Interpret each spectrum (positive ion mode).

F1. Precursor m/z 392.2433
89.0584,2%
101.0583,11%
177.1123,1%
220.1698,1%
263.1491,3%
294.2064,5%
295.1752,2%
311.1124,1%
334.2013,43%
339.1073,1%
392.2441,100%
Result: Unassigned. It comes off at 3.9 min.

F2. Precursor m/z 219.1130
130.0651,2%
132.0444,3%
132.0807,5% <C9H10N+ loss of C3H5NO2>
159.0917,66% <C10H11N2+ loss of C2H4O2>
160.0756,100% <C10H10NO+ loss of C2H5NO>
177.1022,41% <C10H13N2O+ loss of C2H2O>
201.1021,18% <C12H13N2O+ loss of H2O>
219.1131,16% <precursor>
Result: Ion C12H15N2O2+, likely [M+H]+ of C12H14N2O2; structure open. Class: Indoles and derivatives. (p = 1.00). It comes off at 4.0 min.
Chance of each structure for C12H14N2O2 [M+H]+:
  N-Acetylserotonin, CC(=O)NCCc1c[nH]c2ccc(O)cc12 11%
  3a-acetoxyl-1,2,3,3a,8,8a-hexahydropyrrolo-[2,3-b]indol, CC(=O)OC12CCNC1Nc1ccccc12 3%
  none of these 86%

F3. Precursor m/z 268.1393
89.0598,14% <C4H9O2+ loss of C6H13NO5>
101.0598,100% <C5H9O2+ loss of C5H13NO5>
113.0597,10% <C6H9O2+ loss of C4H13NO5>
117.0547,27% <C5H9O3+ loss of C5H13NO4>
133.0860,16% <C6H13O3+ loss of C4H9NO4>
219.1229,18%
251.1501,3%
Result: Ion C10H22NO7+, likely [M+NH4]+ of C10H18O7; structure open. (p = 0.93). It comes off at 4.1 min.

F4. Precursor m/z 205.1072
87.0442,100% <C4H7O2+ loss of C5H10O3>
101.0598,89% <C5H9O2+ loss of C4H8O3>
105.0547,5% <C4H9O3+ loss of C5H8O2>
115.0755,2%
119.0703,47% <C5H11O3+ loss of C4H6O2>
Result: Ion C9H17O5+, likely [M+H]+ of C9H16O5; structure open. (p = 0.99). It comes off at 4.5 min.

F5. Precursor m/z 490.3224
87.0442,12% <C4H7O2+>
89.0598,100% <C4H9O2+>
131.0703,4% <C6H11O3+>
133.0859,71% <C6H13O3+>
135.0803,3%
177.1123,22% <C8H17O4+>
299.0915,3%
331.1176,4%
349.1284,3%
377.1230,4%
391.1385,5%
395.1344,4%
405.1181,4%
409.1490,4%
419.1341,4%
423.1252,3%
437.1443,5%
473.2951,4% <C21H45O11+ loss of NH3>
Result: Ion C21H48NO11+, likely [M+NH4]+ of C21H44O11; structure open. Class: Organooxygen compounds. (p = 0.94). It comes off at 4.5 min.
Chance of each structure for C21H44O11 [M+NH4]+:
  COCCOCCOCCOCCOCCOCCOCCOCCOCCOCCO 30%
  OCCOCCOCCOCCOCCCOCCOCCOCCOCCOCCO (in silico) 3%
  CC(O)COCCOCCOCCOCCOCCOCCOCCOCCOCCO 3%
  none of these 64%

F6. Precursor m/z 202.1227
81.0699,1%
95.0854,1%
100.0757,7% <C5H10NO+ loss of C8H6>
107.0856,5% <C8H11+ loss of C5H5NO>
109.0648,1% <C7H9O+ loss of C6H7N>
115.0755,2%
121.1011,3% <C9H13+ loss of C4H3NO>
125.0961,6% <C8H13O+ loss of C5H3N>
132.1020,1%
139.1117,5%
149.0960,4% <C10H13O+ loss of C3H3N>
167.0706,1%
167.1067,24%
170.1174,1%
174.0913,29% <C11H12NO+ loss of C2H4>
184.0753,2%
185.1171,6%
202.1225,100% <precursor>
Result: The ion is C13H16NO+. (p = 0.96). It comes off at 4.8 min.
Chance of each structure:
  6-ethoxy-2,4-dimethylquinoline, CCOc1ccc2nc(C)cc(C)c2c1 as [M+H]+ 34%
  6-ethoxy-1,2-dimethylquinolin-1-ium, CCOc1ccc2c(ccc(C)[n+]2C)c1 as [M]+ 4%
  none of these 62%

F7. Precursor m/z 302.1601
99.0441,4% <C5H7O2+>
115.0755,2% <C6H11O2+ loss of C8H13NO4>
116.0707,42% <C5H10NO2+ loss of C9H14O4>
120.0808,2% <C8H10N+ loss of C6H14O6>
133.1016,1%
144.0444,2% <C9H6NO+ loss of C5H18O5>
155.0631,5%
179.1064,1%
189.0912,2%
207.1017,3% <C12H15O3+ loss of C2H9NO3>
221.1171,3% <C13H17O3+ loss of CH7NO3>
230.1386,6% <C11H20NO4+ loss of C3H4O2>
235.0970,1%
239.1280,2% <C13H19O4+ loss of CH5NO2>
249.1121,4% <C14H17O4+ loss of 2 H2O + NH3>
267.1229,6% <C14H19O5+ loss of H2O + NH3>
285.1337,4% <C14H21O6+ loss of NH3>
302.1606,100% <precursor>
Result: The ion is C14H24NO6+. (p = 0.96). It comes off at 4.9 min.

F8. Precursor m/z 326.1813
85.0286,13% <C4H5O2+>
87.0442,24% <C4H7O2+>
89.0598,6% <C4H9O2+>
99.0442,100% <C5H7O2+>
101.0598,5% <C5H9O2+>
101.0962,3%
107.0704,7% <C4H11O3+>
111.0442,4%
117.0547,58% <C5H9O3+>
129.0547,7% <C6H9O3+ loss of C7H19NO5>
131.0704,8% <C6H11O3+ loss of C7H17NO5>
161.0811,4% <C7H13O4+ loss of C6H15NO4>
163.1330,24% <C8H19O3+ loss of C5H9NO5>
175.0968,2%
277.1292,4%
291.1233,2%
309.1348,2%
Result: Ion C13H28NO8+, likely [M+NH4]+ of C13H24O8; structure open. (p = 0.98). It comes off at 4.9 min.

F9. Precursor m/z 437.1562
281.0915,3%
299.1019,2%
309.0868,3%
313.1179,9% <C17H17N2O4+ loss of C3H8O5>
315.0975,3%
327.0973,6% <C17H15N2O5+ loss of C3H10O4>
341.1133,41% <C18H17N2O5+ loss of C2H8O4>
345.1071,5%
359.1239,68% <C18H19N2O6+ loss of C2H6O3>
369.1078,5% <C19H17N2O6+ loss of CH8O3>
387.1184,12% <C19H19N2O7+ loss of CH6O2>
401.1342,50% <C20H21N2O7+ loss of 2 H2O>
405.1275,5%
419.1449,100% <C20H23N2O8+ loss of H2O>
437.1533,20% <precursor>
Result: Formula only (level 4): C20H24N2O9, [M+H]+. It comes off at 5.0 min.

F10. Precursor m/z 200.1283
130.0863,100% <C6H12NO2+ loss of C4H6O>
140.1070,38% <C8H14NO+ loss of C2H4O2>
140.1430,2%
168.1020,10% <C9H14NO2+ loss of CH4O>
200.1276,8% <precursor>
Result: The ion is C10H18NO3+. (p = 1.00). It comes off at 5.1 min.

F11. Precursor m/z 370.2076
85.0286,6% <C4H5O2+>
87.0442,45% <C4H7O2+>
89.0598,17% <C4H9O2+>
99.0441,100% <C5H7O2+>
101.0598,7% <C5H9O2+>
115.1119,7% <C7H15O+>
117.0547,74% <C5H9O3+>
131.0703,13% <C6H11O3+>
133.0860,9% <C6H13O3+>
151.0967,7% <C6H15O4+>
161.0810,7% <C7H13O4+>
191.1642,15% <C10H23O3+ loss of C5H9NO6>
207.1592,25% <C10H23O4+ loss of C5H9NO5>
289.1436,6%
317.1387,8%
335.1121,6%
335.1497,11%
353.1611,8%
Result: Ion C15H32NO9+, likely [M+NH4]+ of C15H28O9; structure open. Class: Carboxylic acids and derivatives. (p = 0.95). It comes off at 5.2 min.
Chance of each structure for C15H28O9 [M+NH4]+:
  COC(=O)CCOCCOCCOCCOCCOCCC(=O)O 9%
  COC(=O)CCOCCOCCOCCOCCOCC(=O)OC 4%
  none of these 87%

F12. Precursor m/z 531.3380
81.0701,9% <C6H9+>
85.0649,3%
87.0443,13% <C4H7O2+>
89.0598,100% <C4H9O2+>
99.0443,4%
99.0805,29% <C6H11O+>
113.0963,3%
125.0600,4%
131.0704,4%
133.0860,69% <C6H13O3+>
143.1069,9% <C8H15O2+>
177.1121,16% <C8H17O4+>
187.1333,4%
195.1226,4%
231.1588,3%
239.1490,5% <C10H23O6+>
283.1755,4% <C12H27O7+>
531.3370,4% <precursor>
Result: The ion is C24H51O12+. Class: Organooxygen compounds. (p = 0.98). It comes off at 5.3 min.

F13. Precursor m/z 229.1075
79.0545,4% <C6H7+ loss of C5H10O5>
81.0701,22% <C6H9+ loss of C5H8O5>
95.0856,2%
107.0856,4%
109.0649,100% <C7H9O+ loss of C4H8O4>
109.1016,2%
111.0441,9% <C6H7O2+ loss of C5H10O3>
123.0805,22% <C8H11O+ loss of C3H6O4>
123.1168,4%
127.0754,5% <C7H11O2+ loss of C4H6O3>
135.0804,6% <C9H11O+ loss of C2H6O4>
141.0911,5% <C8H13O2+ loss of C3H4O3>
151.0755,5% <C9H11O2+ loss of C2H6O3>
169.0860,44% <C9H13O3+ loss of C2H4O2>
175.1123,2%
183.1015,2%
193.1224,4%
Result: Ion C11H17O5+, likely [M+H]+ of C11H16O5; structure open. (p = 0.95). It comes off at 5.3 min.

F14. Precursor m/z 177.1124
75.0442,6% <C3H7O2+ loss of C5H10O2>
91.0543,5% <C7H7+ loss of CH10O4>
93.0700,5% <C7H9+ loss of CH8O4>
103.0391,100% <C4H7O3+ loss of C4H10O>
105.0698,3%
107.0855,5%
117.0698,4%
121.0498,4% <C4H9O4+ loss of C4H8>
121.0647,3%
121.1013,4%
131.0855,11%
135.0806,6%
145.0049,5%
149.0234,22%
149.0600,5%
149.0963,8%
159.0806,13%
159.1170,6%
Result: Ion C8H17O4+, likely [M+H]+ of C8H16O4; structure open. (p = 0.97). It comes off at 5.3 min.
Chance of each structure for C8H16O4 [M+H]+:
  (2-butoxyethoxy)acetic acid, CCCCOCCOCC(=O)O 9%
  2-butoxyethyl 2-hydroxyacetate, CCCCOCCOC(=O)CO 3%
  none of these 88%

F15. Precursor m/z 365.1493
98.9842,82% <H4O4P+>
127.0155,69% <C2H8O4P+>
155.0468,76% <C4H12O4P+>
183.0782,100% <C6H16O4P+ loss of C6H15O4P>
241.0967,2%
241.1227,2%
255.1124,3%
283.1075,5%
301.1442,3%
329.1392,3%
333.1434,2%
347.1507,3%
Result: The ion is C12H31O8P2+. Class: Organic phosphoric acids and derivatives. (p = 1.00). It comes off at 5.4 min.

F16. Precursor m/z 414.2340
87.0442,46% <C4H7O2+>
89.0598,7% <C4H9O2+>
99.0441,100% <C5H7O2+>
117.0546,95% <C5H9O3+>
127.0755,6% <C7H11O2+>
131.0703,20% <C6H11O3+>
161.0812,9% <C7H13O4+>
175.0966,5% <C8H15O4+>
273.1122,5%
301.1075,5%
319.1176,5%
333.1334,7%
351.1443,7%
361.1276,5%
361.1654,6%
379.1383,10%
379.1782,7%
397.1490,5%
Result: Ion C17H36NO10+, likely [M+NH4]+ of C17H32O10; structure open. Class: Carboxylic acids and derivatives. (p = 0.94). It comes off at 5.4 min.
Chance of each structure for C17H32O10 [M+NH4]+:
  COC(=O)CCOCCOCCOCCOCCOCCOCCC(=O)O 22%
  COC(=O)CCOCCOCCOCCOCCOCCOCC(=O)OC 10%
  none of these 68%

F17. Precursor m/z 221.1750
87.0805,100% <C5H11O+ loss of C6H14O3>
89.0598,4% <C4H9O2+ loss of C7H16O2>
103.0390,14% <C4H7O3+ loss of C7H18O>
105.0699,3%
107.0856,2%
119.0856,4% <C9H11+ loss of C2H14O4>
121.1011,2%
133.1012,5% <C10H13+ loss of CH12O4>
145.1222,7% <C8H17O2+ loss of C3H8O2>
147.0802,2%
147.1169,3%
157.1013,2%
161.0960,7%
163.1116,4%
175.1118,7%
179.1059,2%
203.0700,6%
203.1061,8%
Result: Ion C11H25O4+, likely [M+H]+ of C11H24O4; structure open. Class: Organooxygen compounds. (p = 0.95). It comes off at 5.5 min.

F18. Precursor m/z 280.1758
83.0857,46% <C6H11+ loss of C6H15NO6>
88.0758,12%
111.0805,41% <C7H11O+ loss of C5H15NO5>
128.1070,7%
129.0910,6% <C7H13O2+ loss of C5H13NO4>
139.0754,28% <C8H11O2+ loss of C4H15NO4>
143.1067,10% <C8H15O2+ loss of C4H11NO4>
157.0861,33%
165.0733,33%
175.0966,23% <C8H15O4+ loss of C4H11NO2>
188.1069,46%
189.1121,73% <C9H17O4+ loss of C3H9NO2>
202.1224,11%
213.1122,21% <C11H17O4+ loss of CH9NO2>
231.1229,7% <C11H19O5+ loss of CH7NO>
245.1385,100% <C12H21O5+ loss of H2O + NH3>
248.0914,7%
262.1438,30%
Result: Ion C12H26NO6+, likely [M+NH4]+ of C12H22O6; structure open. (p = 0.99). It comes off at 5.6 min.

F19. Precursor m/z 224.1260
83.0858,6% <C6H11+ loss of C4H8NNaO3>
89.0598,67% <C4H9O2+ loss of C6H10NNaO>
98.9843,7%
101.0962,10% <C6H13O+ loss of C4H6NNaO2>
133.0861,19% <C6H13O3+ loss of C4H6NNa>
145.1220,10% <C8H17O2+ loss of C2H2NNaO>
150.1275,6% <C10H16N+ loss of H3NaO3>
151.0966,21%
164.1049,10% <C8H15NNaO+ loss of C2H4O2>
166.0951,7%
178.1233,8%
188.1155,5%
192.1017,14%
192.1383,29%
194.1539,6%
206.1253,16%
207.1590,25%
224.1257,100% <precursor>
Result: Ion C10H19NNaO3+, likely [M+Na]+ of C10H19NO3; structure open. Class: Fatty Acyls. This ion alone may not settle the call. (p = 0.92). It comes off at 5.6 min.

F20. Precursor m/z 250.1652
83.0492,5% <C5H7O+ loss of C6H17NO4>
97.0648,5% <C6H9O+ loss of C5H15NO4>
101.0597,4%
111.0440,51% <C6H7O2+ loss of C5H17NO3>
115.0753,33% <C6H11O2+ loss of C5H13NO3>
129.0545,16% <C6H9O3+ loss of C5H15NO2>
143.0702,84%
161.0808,100% <C7H13O4+ loss of C4H11NO>
Result: Ion C11H24NO5+, likely [M+NH4]+ of C11H20O5; structure open. (p = 0.99). It comes off at 5.7 min.
Chance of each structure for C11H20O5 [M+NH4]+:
  7-(4-hydroxybutoxy)-7-oxoheptanoic acid, O=C(O)CCCCCC(=O)OCCCCO 11%
  6-O-(4-hydroxybutyl) 1-O-methyl hexanedioate, COC(=O)CCCCC(=O)OCCCCO 8%
  none of these 81%

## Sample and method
Source given for the study: environmental samples
Acquired on: Q Exactive
Preparation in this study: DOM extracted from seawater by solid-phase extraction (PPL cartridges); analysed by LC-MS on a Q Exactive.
Study design: Non-targeted metabolomics of dissolved organic matter extracted from coral reef seawater in Curacao. The runs are environmental samples with blanks and a pooled QC, and no experimental groups are defined.
Extract: solid-phase extraction (PPL)
Material: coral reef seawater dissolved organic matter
Setting: coral reef
Method: Q Exactive LC-MS
Title: DOM - Curacao Coral Reef
